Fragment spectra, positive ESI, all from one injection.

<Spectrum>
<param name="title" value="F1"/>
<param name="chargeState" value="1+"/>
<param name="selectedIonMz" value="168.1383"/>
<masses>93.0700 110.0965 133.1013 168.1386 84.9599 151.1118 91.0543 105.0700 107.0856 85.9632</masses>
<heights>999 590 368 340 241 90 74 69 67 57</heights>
<assignment>"C7H9+ (loss of C3H9NO)" "C7H12N+ (loss of C3H6O)" "C10H13+ (loss of H2O + NH3)" "C10H18NO+ (precursor)" "" "C10H15O+ (loss of NH3)" "C7H7+ (loss of C3H11NO)" "C8H9+ (loss of C2H9NO)" "C8H11+ (loss of C2H7NO)" ""</assignment>
</Spectrum>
Ion formula C10H18NO+; adduct and structure open. (p = 1.00). It comes off at 486 s.

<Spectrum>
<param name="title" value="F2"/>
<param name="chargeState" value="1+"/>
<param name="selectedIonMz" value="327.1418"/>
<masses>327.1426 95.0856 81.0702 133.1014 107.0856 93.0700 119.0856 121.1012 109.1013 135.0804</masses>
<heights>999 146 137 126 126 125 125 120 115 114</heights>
<assignment>"C14H24NaO7+ (precursor)" "C7H11+" "C6H9+" "C10H13+" "C8H11+" "C7H9+" "C9H11+" "C9H13+" "C8H13+" "C9H11O+"</assignment>
</Spectrum>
Likely formula C14H24O7 ([M+Na]+, ion C14H24NaO7+). Class: Carboxylic acids and derivatives. Another ion of the same compound would help confirm this. (p = 0.93). It comes off at 525 s.

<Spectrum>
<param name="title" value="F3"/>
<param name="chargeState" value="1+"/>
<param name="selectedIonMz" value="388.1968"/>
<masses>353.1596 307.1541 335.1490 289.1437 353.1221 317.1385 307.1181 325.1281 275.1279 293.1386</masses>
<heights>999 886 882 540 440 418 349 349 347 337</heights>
<assignment>"C18H25O7+ (loss of H2O + NH3)" "C17H23O5+ (loss of CH7NO3)" "C18H23O6+ (loss of 2 H2O + NH3)" "C17H21O4+ (loss of CH9NO4)" "" "C18H21O5+ (loss of H9NO3)" "C16H19O6+ (loss of C2H11NO2)" "C16H21O7+ (loss of C2H9NO)" "C16H19O4+" "C16H21O5+ (loss of C2H9NO3)"</assignment>
</Spectrum>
Likely formula C18H26O8 ([M+NH4]+, ion C18H30NO8+). (p = 0.98). It comes off at 330 s.

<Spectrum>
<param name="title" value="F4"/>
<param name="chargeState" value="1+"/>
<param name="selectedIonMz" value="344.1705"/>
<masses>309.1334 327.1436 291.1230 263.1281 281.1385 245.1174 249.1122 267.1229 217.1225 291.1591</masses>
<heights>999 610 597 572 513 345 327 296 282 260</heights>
<assignment>"C16H21O6+ (loss of H2O + NH3)" "C16H23O7+ (loss of NH3)" "C16H19O5+ (loss of 2 H2O + NH3)" "C15H19O4+ (loss of CH7NO3)" "C15H21O5+ (loss of CH5NO2)" "C15H17O3+ (loss of CH9NO4)" "C14H17O4+ (loss of C2H9NO3)" "C14H19O5+ (loss of C2H7NO2)" "C14H17O2+" ""</assignment>
</Spectrum>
Likely formula C16H22O7 ([M+NH4]+, ion C16H26NO7+). (p = 0.98). It comes off at 331 s.

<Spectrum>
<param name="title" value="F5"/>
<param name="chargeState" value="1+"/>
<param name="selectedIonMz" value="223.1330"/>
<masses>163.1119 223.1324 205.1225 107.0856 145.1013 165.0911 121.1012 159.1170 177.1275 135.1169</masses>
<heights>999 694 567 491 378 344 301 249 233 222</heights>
<assignment>"C11H15O+ (loss of C2H4O2)" "C13H19O3+ (precursor)" "C13H17O2+ (loss of H2O)" "C8H11+" "C11H13+ (loss of C2H6O3)" "C10H13O2+ (loss of C3H6O)" "C9H13+" "C12H15+ (loss of CH2O2 + H2O)" "C12H17O+ (loss of CH2O2)" "C10H15+ (loss of C3H4O3)"</assignment>
</Spectrum>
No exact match. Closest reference: Eremofortin B, CC(C)=C1CC2(C)C(=CC1=O)C1OC1C(O)C2C ([M+H]+ 249.1485), shifted by -26.0157 (-C2H2). (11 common, 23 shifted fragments) That gives C13H18O3 ([M+H]+). The formula is firmer than the structure. It comes off at 388 s.

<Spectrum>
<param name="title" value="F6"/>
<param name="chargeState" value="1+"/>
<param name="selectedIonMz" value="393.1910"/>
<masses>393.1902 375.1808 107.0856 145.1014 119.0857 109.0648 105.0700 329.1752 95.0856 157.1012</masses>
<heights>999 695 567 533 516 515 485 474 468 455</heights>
<assignment>"C21H29O7+ (precursor)" "C21H27O6+ (loss of H2O)" "C8H11+" "C11H13+" "C9H11+" "C7H9O+" "C8H9+" "C20H25O4+ (loss of CH2O2 + H2O)" "C7H11+" "C12H13+"</assignment>
</Spectrum>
Ion formula C21H29O7+; adduct and structure open. (p = 1.00). It comes off at 418 s.

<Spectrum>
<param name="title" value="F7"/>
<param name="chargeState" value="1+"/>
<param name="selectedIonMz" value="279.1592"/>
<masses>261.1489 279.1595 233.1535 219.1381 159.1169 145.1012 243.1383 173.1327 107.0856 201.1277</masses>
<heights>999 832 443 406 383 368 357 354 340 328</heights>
<assignment>"C16H21O3+ (loss of H2O)" "C16H23O4+ (precursor)" "C15H21O2+ (loss of CH2O2)" "C14H19O2+ (loss of C2H4O2)" "C12H15+" "C11H13+" "C16H19O2+ (loss of 2 H2O)" "" "C8H11+" "C14H17O+ (loss of C2H6O3)"</assignment>
</Spectrum>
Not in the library, but it fragments like Damsin (C=C1C(=O)OC2C1CCC(C)C1CCC(=O)C12C) offset by +30.0106 = +CH2O. 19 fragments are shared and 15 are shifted. Ion C16H23O4+, neutral C16H22O4. The formula is firmer than the structure. It comes off at 470 s.

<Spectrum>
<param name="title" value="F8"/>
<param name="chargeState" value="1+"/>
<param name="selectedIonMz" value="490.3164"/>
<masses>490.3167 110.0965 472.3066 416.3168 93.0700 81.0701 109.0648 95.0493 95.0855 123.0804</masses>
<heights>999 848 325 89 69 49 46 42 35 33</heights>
<assignment>"C28H44NO6+ (precursor)" "C7H12N+" "C28H42NO5+ (loss of H2O)" "C26H42NO3+ (loss of C2H2O3)" "C7H9+" "C6H9+" "C7H9O+" "C6H7O+" "C7H11+" ""</assignment>
</Spectrum>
Ion formula C28H44NO6+; adduct and structure open. (p = 1.00). It comes off at 414 s.

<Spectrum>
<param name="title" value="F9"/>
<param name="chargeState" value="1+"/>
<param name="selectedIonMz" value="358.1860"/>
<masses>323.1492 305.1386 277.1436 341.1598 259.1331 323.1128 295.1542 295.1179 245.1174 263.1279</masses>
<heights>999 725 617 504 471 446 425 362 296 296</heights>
<assignment>"C17H23O6+ (loss of H2O + NH3)" "C17H21O5+ (loss of 2 H2O + NH3)" "C16H21O4+ (loss of CH7NO3)" "C17H25O7+ (loss of NH3)" "C16H19O3+ (loss of CH9NO4)" "" "C16H23O5+ (loss of CH5NO2)" "C15H19O6+ (loss of C2H9NO)" "C15H17O3+" "C15H19O4+ (loss of C2H9NO3)"</assignment>
</Spectrum>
Likely formula C17H24O7 ([M+NH4]+, ion C17H28NO7+). (p = 0.97). It comes off at 329 s.
Possible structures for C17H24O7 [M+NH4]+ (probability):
COC(=O)CC1C(=O)OC2OC3(C)CCC4C(C)CCC1C24OO3: 14%
not listed: 86%

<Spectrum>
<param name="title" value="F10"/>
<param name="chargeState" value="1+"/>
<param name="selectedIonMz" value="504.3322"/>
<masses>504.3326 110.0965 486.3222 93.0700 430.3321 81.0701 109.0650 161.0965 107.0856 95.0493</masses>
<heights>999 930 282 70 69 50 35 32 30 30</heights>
<assignment>"C29H46NO6+ (precursor)" "C7H12N+" "C29H44NO5+ (loss of H2O)" "C7H9+" "C27H44NO3+ (loss of C2H2O3)" "C6H9+" "" "" "" ""</assignment>
</Spectrum>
Ion formula C29H46NO6+; adduct and structure open. (p = 1.00). It comes off at 420 s.

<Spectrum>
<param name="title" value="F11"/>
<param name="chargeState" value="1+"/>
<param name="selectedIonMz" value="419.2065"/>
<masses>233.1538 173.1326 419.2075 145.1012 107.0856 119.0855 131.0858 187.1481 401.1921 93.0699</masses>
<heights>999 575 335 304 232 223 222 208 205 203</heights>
<assignment>"C15H21O2+" "C13H17+" "C23H31O7+ (precursor)" "C11H13+" "C8H11+" "C9H11+" "C10H11+" "C14H19+" "" "C7H9+"</assignment>
</Spectrum>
Likely formula C23H30O7 ([M+H]+, ion C23H31O7+). (p = 0.74). It comes off at 439 s.

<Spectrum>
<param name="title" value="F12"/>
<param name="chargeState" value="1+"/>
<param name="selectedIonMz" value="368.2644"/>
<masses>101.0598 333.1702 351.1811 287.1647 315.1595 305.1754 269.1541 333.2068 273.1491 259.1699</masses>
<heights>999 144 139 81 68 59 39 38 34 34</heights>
<assignment>"C5H9O2+" "" "" "" "" "" "" "" "" ""</assignment>
</Spectrum>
Likely formula C17H34O7 ([M+NH4]+, ion C17H38NO7+). (p = 0.91). It comes off at 439 s.

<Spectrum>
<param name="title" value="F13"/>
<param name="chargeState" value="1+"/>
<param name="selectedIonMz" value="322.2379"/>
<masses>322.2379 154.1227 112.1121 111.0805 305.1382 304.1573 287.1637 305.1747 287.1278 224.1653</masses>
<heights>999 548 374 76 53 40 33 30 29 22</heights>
<assignment>"C19H32NO3+ (precursor)" "C9H16NO+" "C7H14N+" "C7H11O+" "" "" "" "" "" ""</assignment>
</Spectrum>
Ion formula C19H32NO3+; adduct and structure open. (p = 0.97). It comes off at 405 s.

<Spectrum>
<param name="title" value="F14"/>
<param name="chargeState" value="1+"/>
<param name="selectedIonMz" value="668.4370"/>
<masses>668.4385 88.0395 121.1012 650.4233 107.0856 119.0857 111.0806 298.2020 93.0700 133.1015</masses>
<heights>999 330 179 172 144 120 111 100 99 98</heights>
<assignment>"C36H62NO10+ (precursor)" "C3H6NO2+" "C9H13+" "" "C8H11+" "C9H11+" "C7H11O+" "C16H28NO4+" "C7H9+" "C10H13+"</assignment>
</Spectrum>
Ion formula C36H62NO10+; adduct and structure open. (p = 0.99). It comes off at 489 s.

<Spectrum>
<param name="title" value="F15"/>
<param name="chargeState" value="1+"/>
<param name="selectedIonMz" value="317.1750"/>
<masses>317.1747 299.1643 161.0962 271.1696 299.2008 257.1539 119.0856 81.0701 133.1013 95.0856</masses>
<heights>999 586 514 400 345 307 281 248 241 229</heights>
<assignment>"C19H25O4+ (precursor)" "C19H23O3+ (loss of H2O)" "C11H13O+" "C18H23O2+ (loss of CH2O2)" "" "C17H21O2+ (loss of C2H4O2)" "C9H11+" "C6H9+" "C10H13+" "C7H11+"</assignment>
</Spectrum>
Ion formula C19H25O4+; adduct and structure open. (p = 1.00). It comes off at 502 s.

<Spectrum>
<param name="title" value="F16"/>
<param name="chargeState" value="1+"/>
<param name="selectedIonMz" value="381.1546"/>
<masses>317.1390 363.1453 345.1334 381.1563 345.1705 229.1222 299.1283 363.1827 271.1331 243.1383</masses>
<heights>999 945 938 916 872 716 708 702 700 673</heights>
<assignment>"C18H21O5+ (loss of CH2O2 + H2O)" "" "C19H21O6+ (loss of 2 H2O)" "C19H25O8+ (precursor)" "" "C15H17O2+" "C18H19O4+ (loss of CH6O4)" "" "C17H19O3+" "C16H19O2+"</assignment>
</Spectrum>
Ion formula C19H25O8+; adduct and structure open. (p = 1.00). It comes off at 324 s.

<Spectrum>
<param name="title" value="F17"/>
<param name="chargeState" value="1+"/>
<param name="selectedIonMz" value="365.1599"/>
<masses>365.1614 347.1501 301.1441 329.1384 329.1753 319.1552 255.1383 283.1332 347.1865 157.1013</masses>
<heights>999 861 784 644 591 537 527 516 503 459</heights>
<assignment>"C19H25O7+ (precursor)" "C19H23O6+ (loss of H2O)" "C18H21O4+ (loss of CH2O2 + H2O)" "C19H21O5+ (loss of 2 H2O)" "" "C18H23O5+ (loss of CH2O2)" "C17H19O2+" "C18H19O3+ (loss of CH6O4)" "" "C12H13+"</assignment>
</Spectrum>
Ion formula C19H25O7+; adduct and structure open. (p = 1.00). It comes off at 340 s.

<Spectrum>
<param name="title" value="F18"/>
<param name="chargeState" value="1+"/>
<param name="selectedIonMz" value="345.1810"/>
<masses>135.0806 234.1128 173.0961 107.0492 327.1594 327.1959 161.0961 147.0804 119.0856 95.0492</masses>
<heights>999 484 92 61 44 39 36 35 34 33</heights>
<assignment>"C9H11O+" "C13H16NO3+" "C12H13O+" "C7H7O+" "" "" "" "" "" ""</assignment>
</Spectrum>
Ion formula C19H25N2O4+; adduct and structure open. (p = 0.97). It comes off at 495 s.

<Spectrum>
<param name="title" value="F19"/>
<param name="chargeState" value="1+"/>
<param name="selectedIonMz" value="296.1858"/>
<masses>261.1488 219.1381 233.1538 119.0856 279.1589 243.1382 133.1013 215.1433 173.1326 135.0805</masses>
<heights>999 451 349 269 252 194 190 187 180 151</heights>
<assignment>"C16H21O3+ (loss of H2O + NH3)" "C14H19O2+ (loss of C2H7NO2)" "C15H21O2+ (loss of CH5NO2)" "C9H11+" "C16H23O4+ (loss of NH3)" "C16H19O2+ (loss of 2 H2O + NH3)" "C10H13+" "C15H19O+ (loss of CH7NO3)" "C13H17+" ""</assignment>
</Spectrum>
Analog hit: Psilostachyin B | C=C1C(=O)OC2C1CCC(C)=C1CCC(=O)OC12C | [M+NH4]+ | delta +16.0313 | +CH4. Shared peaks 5, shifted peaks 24. That gives C16H22O4 ([M+NH4]+). The link is tentative. It comes off at 452 s.

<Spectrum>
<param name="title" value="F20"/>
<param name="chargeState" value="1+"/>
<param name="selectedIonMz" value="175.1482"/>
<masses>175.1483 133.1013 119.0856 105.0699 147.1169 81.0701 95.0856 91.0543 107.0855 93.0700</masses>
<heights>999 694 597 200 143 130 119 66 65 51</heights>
<assignment>"C13H19+ (precursor)" "C10H13+ (loss of C3H6)" "C9H11+ (loss of C4H8)" "C8H9+ (loss of C5H10)" "C11H15+ (loss of C2H4)" "C6H9+ (loss of C7H10)" "C7H11+ (loss of C6H8)" "C7H7+ (loss of C6H12)" "C8H11+ (loss of C5H8)" "C7H9+ (loss of C6H10)"</assignment>
</Spectrum>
Ion formula C13H19+; adduct and structure open. (p = 1.00). It comes off at 429 s.
Possible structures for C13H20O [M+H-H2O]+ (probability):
2,5,5-trimethyl-1,3,6,7-tetrahydronaphthalen-2-ol, CC1(O)CC=C2C(=CCCC2(C)C)C1: 12%
CC1=CC2=CC(O)CC(C)(C)C2CC1 (in silico): 3%
not listed: 85%

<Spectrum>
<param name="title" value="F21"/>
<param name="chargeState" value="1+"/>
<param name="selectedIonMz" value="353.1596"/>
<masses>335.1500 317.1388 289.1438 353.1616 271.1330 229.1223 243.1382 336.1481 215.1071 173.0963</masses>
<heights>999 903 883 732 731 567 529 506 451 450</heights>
<assignment>"C18H23O6+ (loss of H2O)" "C18H21O5+ (loss of 2 H2O)" "C17H21O4+ (loss of CH2O2 + H2O)" "C18H25O7+ (precursor)" "C17H19O3+ (loss of CH6O4)" "C15H17O2+" "C16H19O2+" "" "C14H15O2+" "C12H13O+"</assignment>
</Spectrum>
Ion formula C18H25O7+; adduct and structure open. (p = 1.00). It comes off at 310 s.

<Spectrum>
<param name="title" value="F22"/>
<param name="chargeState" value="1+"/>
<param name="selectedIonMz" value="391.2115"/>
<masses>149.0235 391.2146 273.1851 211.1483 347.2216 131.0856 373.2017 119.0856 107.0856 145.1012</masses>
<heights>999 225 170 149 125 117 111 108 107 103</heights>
<assignment>"C8H5O3+" "C22H31O6+ (precursor)" "C18H25O2+" "C16H19+" "C21H31O4+ (loss of CO2)" "C10H11+" "C22H29O5+ (loss of H2O)" "C9H11+" "C8H11+" "C11H13+"</assignment>
</Spectrum>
Ion formula C22H31O6+; adduct and structure open. (p = 1.00). It comes off at 448 s.

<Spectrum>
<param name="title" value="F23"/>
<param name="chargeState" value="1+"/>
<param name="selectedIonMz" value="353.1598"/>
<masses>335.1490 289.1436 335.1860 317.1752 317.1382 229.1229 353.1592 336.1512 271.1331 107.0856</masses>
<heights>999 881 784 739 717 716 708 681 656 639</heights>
<assignment>"C18H23O6+ (loss of H2O)" "C17H21O4+ (loss of CH2O2 + H2O)" "" "" "C18H21O5+ (loss of 2 H2O)" "C15H17O2+" "C18H25O7+ (precursor)" "" "C17H19O3+ (loss of CH6O4)" "C8H11+"</assignment>
</Spectrum>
Ion formula C18H25O7+; adduct and structure open. (p = 0.99). It comes off at 379 s.

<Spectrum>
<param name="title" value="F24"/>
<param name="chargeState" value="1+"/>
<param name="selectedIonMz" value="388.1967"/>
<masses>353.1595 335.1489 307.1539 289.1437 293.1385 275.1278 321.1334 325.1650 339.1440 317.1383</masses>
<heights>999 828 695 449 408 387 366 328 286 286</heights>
<assignment>"C18H25O7+ (loss of H2O + NH3)" "C18H23O6+ (loss of 2 H2O + NH3)" "C17H23O5+ (loss of CH7NO3)" "C17H21O4+ (loss of CH9NO4)" "C16H21O5+ (loss of C2H9NO3)" "C16H19O4+" "C17H21O6+ (loss of CH9NO2)" "C17H25O6+ (loss of CH5NO2)" "C17H23O7+ (loss of CH7NO)" "C18H21O5+ (loss of H9NO3)"</assignment>
</Spectrum>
Likely formula C18H26O8 ([M+NH4]+, ion C18H30NO8+). (p = 0.97). It comes off at 370 s.

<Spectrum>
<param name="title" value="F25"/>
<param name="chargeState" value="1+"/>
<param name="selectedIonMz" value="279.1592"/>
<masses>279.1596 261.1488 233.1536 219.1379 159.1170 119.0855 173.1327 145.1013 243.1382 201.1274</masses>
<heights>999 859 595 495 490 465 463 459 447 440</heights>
<assignment>"C16H23O4+ (precursor)" "C16H21O3+ (loss of H2O)" "C15H21O2+ (loss of CH2O2)" "C14H19O2+ (loss of C2H4O2)" "C12H15+" "C9H11+" "C13H17+" "C11H13+" "C16H19O2+ (loss of 2 H2O)" "C14H17O+ (loss of C2H6O3)"</assignment>
</Spectrum>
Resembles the [M+H-H2O]+ spectrum of artemisinin (CC1CCC2C(C)C(=O)OC3OC4(C)CCC1C32OO4, m/z 265.1434); the precursor differs by +CH2. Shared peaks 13, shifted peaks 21. That gives C16H23O4+. The link is tentative. It comes off at 442 s.

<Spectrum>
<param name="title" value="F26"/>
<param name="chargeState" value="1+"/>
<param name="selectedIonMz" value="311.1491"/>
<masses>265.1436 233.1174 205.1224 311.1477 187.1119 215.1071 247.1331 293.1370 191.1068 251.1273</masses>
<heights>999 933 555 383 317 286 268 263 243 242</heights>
<assignment>"C15H21O4+ (loss of CH2O2)" "C14H17O3+ (loss of C2H6O3)" "C13H17O2+" "C16H23O6+ (precursor)" "C13H15O+" "C14H15O2+ (loss of C2H8O4)" "C15H19O3+ (loss of CH2O2 + H2O)" "" "C12H15O2+" "C14H19O4+ (loss of C2H4O2)"</assignment>
</Spectrum>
Likely formula C16H22O6 ([M+H]+, ion C16H23O6+). (p = 0.96). It comes off at 400 s.

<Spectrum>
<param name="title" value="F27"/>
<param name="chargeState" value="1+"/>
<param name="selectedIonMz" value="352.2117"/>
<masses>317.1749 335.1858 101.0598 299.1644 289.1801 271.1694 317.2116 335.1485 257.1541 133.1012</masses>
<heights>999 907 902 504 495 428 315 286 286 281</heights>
<assignment>"C19H25O4+ (loss of H2O + NH3)" "C19H27O5+ (loss of NH3)" "C5H9O2+" "C19H23O3+ (loss of 2 H2O + NH3)" "C18H25O3+ (loss of CH5NO2)" "C18H23O2+ (loss of CH7NO3)" "" "" "C17H21O2+ (loss of C2H9NO3)" "C10H13+"</assignment>
</Spectrum>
Likely formula C19H26O5 ([M+NH4]+, ion C19H30NO5+). (p = 0.96). It comes off at 512 s.

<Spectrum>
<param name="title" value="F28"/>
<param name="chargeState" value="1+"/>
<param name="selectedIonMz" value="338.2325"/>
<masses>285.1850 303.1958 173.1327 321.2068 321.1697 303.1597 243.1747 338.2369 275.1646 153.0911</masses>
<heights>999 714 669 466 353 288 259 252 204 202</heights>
<assignment>"C19H25O2+ (loss of 2 H2O + NH3)" "C19H27O3+ (loss of H2O + NH3)" "C13H17+" "C19H29O4+ (loss of NH3)" "" "" "C17H23O+ (loss of C2H9NO3)" "" "C17H23O3+ (loss of C2H9NO)" "C9H13O2+"</assignment>
</Spectrum>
Likely formula C19H28O4 ([M+NH4]+, ion C19H32NO4+). (p = 0.99). It comes off at 517 s.
Possible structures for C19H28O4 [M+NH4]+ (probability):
CC12COC(=O)CC1CCC1C2C(=O)CC2(C)C1CCC2(C)O: 7%
CC12CCC3C(CC4OC45CC(O)CCC35C)C1CC(=O)OC2: 4%
not listed: 89%

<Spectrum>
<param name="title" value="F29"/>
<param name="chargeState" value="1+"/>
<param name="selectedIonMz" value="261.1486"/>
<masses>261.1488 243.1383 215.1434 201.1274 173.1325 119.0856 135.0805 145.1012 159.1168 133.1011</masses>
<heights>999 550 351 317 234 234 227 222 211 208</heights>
<assignment>"C16H21O3+ (precursor)" "C16H19O2+ (loss of H2O)" "C15H19O+ (loss of CH2O2)" "C14H17O+ (loss of C2H4O2)" "C13H17+ (loss of C3H4O3)" "C9H11+" "C9H11O+" "C11H13+" "C12H15+" "C10H13+"</assignment>
</Spectrum>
Ion formula C16H21O3+; adduct and structure open. (p = 1.00). It comes off at 452 s.

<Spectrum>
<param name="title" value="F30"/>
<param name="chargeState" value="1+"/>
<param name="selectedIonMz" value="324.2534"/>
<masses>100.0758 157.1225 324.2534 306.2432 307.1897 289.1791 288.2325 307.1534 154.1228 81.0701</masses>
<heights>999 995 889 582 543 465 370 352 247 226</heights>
<assignment>"C5H10NO+" "C9H17O2+" "C19H34NO3+ (precursor)" "C19H32NO2+ (loss of H2O)" "" "" "C19H30NO+ (loss of 2 H2O)" "" "C9H16NO+" "C6H9+"</assignment>
</Spectrum>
Ion formula C19H34NO3+; adduct and structure open. (p = 1.00). It comes off at 500 s.

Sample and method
Source given for the study: environmental samples
Acquired on: Q Exactive
Study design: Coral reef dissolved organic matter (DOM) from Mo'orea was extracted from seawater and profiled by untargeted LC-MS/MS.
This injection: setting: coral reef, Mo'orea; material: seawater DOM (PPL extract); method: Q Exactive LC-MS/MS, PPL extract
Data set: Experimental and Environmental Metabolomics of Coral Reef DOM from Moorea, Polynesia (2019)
